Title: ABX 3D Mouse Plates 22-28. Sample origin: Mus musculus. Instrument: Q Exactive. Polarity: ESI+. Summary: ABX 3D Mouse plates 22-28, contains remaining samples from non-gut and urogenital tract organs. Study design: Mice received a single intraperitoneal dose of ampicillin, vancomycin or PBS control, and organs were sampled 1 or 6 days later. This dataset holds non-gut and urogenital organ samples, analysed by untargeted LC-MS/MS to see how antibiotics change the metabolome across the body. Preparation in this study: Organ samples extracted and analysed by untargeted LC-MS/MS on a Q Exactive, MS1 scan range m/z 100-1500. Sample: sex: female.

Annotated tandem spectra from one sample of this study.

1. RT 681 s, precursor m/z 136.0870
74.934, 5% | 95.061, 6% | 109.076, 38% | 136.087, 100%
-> The ion is C7H10N3+.
Annotated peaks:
- 95.061 C5H7N2+
- 109.076 C6H9N2+
- 136.087 precursor
Chance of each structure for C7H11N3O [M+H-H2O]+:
- 13% N-Acetylhistamine, CC(=O)NCCc1c[nH]cn1
- 87% something else

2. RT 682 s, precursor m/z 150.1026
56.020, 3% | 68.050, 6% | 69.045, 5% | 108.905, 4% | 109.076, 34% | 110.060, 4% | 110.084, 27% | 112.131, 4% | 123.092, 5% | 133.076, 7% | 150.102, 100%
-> The ion is C8H12N3+.
Annotated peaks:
- 68.050 C4H6N+
- 69.045 C3H5N2+
- 109.076 C6H9N2+
- 123.092 C7H11N2+
- 133.076 C8H9N2+
- 150.102 precursor

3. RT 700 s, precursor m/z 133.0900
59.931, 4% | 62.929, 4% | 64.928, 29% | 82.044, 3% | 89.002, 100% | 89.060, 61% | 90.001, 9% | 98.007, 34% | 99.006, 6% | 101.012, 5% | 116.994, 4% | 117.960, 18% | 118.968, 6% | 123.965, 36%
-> Unassigned.

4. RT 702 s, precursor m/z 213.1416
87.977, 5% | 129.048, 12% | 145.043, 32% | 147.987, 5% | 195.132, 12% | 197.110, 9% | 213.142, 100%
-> No annotation.

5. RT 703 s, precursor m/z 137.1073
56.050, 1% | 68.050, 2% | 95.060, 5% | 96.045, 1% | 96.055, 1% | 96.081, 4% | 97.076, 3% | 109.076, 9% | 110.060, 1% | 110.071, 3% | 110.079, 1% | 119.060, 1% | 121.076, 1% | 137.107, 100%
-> The ion is C8H13N2+.
Annotated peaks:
- 56.050 C3H6N+
- 68.050 C4H6N+
- 95.060 C5H7N2+
- 96.081 C6H10N+
- 97.076 C5H9N2+
- 109.076 C6H9N2+
- 121.076 C7H9N2+
- 137.107 precursor

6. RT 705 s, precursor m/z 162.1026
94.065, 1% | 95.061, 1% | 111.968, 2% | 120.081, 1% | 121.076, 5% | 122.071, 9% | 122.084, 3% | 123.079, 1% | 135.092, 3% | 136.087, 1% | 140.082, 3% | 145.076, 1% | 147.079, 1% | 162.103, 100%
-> The ion is C9H12N3+.
Annotated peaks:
- 94.065 C6H8N+
- 95.061 C5H7N2+
- 120.081 C8H10N+
- 121.076 C7H9N2+
- 122.071 C6H8N3+
- 122.084 C7H10N2+•
- 135.092 C8H11N2+
- 136.087 C7H10N3+
- 145.076 C9H9N2+
- 147.079 C8H9N3+•
- 162.103 precursor

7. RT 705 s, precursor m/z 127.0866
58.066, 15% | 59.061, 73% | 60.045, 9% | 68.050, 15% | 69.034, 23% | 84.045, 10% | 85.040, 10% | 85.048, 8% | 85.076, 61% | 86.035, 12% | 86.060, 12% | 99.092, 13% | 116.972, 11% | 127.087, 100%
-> C6H11N2O+; most likely C6H10N2O as [M+H]+. No structure assigned.
Annotated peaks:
- 58.066 C3H8N+
- 59.061 C2H7N2+
- 60.045 C2H6NO+
- 68.050 C4H6N+
- 69.034 C4H5O+
- 84.045 C4H6NO+
- 85.040 C3H5N2O+
- 85.076 C4H9N2+
- 86.060 C4H8NO+
- 99.092 C5H11N2+
- 127.087 precursor
Chance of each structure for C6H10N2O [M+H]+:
- 45% 2,4-dimethyl-4,5-dihydro-1H-pyrimidin-6-one, CC1=NC(C)CC(=O)N1
- 6% 2-methyl-1,4,5,6-tetrahydro-1,3-diazepin-7-one, CC1=NCCCC(=O)N1
- 49% something else

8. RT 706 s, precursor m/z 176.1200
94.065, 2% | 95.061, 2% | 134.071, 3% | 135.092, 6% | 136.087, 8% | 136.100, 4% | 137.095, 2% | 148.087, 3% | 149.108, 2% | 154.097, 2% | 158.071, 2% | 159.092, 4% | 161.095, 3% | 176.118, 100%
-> The ion is C10H14N3+.
Annotated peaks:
- 94.065 C6H8N+
- 95.061 C5H7N2+
- 134.071 C7H8N3+
- 135.092 C8H11N2+
- 136.087 C7H10N3+
- 136.100 C8H12N2+•
- 137.095 C7H11N3+•
- 148.087 C8H10N3+
- 149.108 C9H13N2+
- 159.092 C10H11N2+
- 161.095 C9H11N3+•
- 176.118 precursor

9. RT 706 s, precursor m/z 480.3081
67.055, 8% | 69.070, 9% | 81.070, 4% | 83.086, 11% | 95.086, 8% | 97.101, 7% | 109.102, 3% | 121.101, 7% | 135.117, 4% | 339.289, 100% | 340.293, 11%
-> [M+H]+ of LPE 18:1, C23H46NO7P (rule-based lipid annotation).
Annotated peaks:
- 67.055 C5H7+
- 69.070 C5H9+
- 81.070 C6H9+
- 83.086 C6H11+
- 95.086 C7H11+
- 97.101 C7H13+
- 121.101 C9H13+
- 339.289 C21H39O3+

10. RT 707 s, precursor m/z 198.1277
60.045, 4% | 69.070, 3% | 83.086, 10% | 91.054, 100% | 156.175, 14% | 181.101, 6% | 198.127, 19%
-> The ion is C14H16N+. Likely class: Benzene and substituted derivatives.
Annotated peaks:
- 83.086 C6H11+
- 91.054 C7H7+
- 181.101 C14H13+
- 198.127 precursor

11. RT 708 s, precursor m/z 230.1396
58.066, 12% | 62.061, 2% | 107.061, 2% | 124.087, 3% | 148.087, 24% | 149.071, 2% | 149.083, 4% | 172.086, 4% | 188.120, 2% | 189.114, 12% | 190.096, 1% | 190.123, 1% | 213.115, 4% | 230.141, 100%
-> The ion is C12H16N5+. Likely class: Diazines.
Annotated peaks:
- 58.066 C3H8N+
- 107.061 C6H7N2+
- 124.087 C6H10N3+
- 148.087 C8H10N3+
- 149.083 C7H9N4+
- 189.114 C10H13N4+
- 213.115 C12H13N4+
- 230.141 precursor

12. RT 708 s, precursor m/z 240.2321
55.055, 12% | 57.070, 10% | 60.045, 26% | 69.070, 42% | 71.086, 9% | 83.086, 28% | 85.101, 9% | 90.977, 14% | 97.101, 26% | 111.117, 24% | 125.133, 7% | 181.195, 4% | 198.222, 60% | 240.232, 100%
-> The ion is C15H30NO+.
Annotated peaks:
- 55.055 C4H7+
- 57.070 C4H9+
- 60.045 C2H6NO+
- 69.070 C5H9+
- 71.086 C5H11+
- 83.086 C6H11+
- 85.101 C6H13+
- 97.101 C7H13+
- 111.117 C8H15+
- 125.133 C9H17+
- 181.195 C13H25+
- 198.222 C13H28N+
- 240.232 precursor
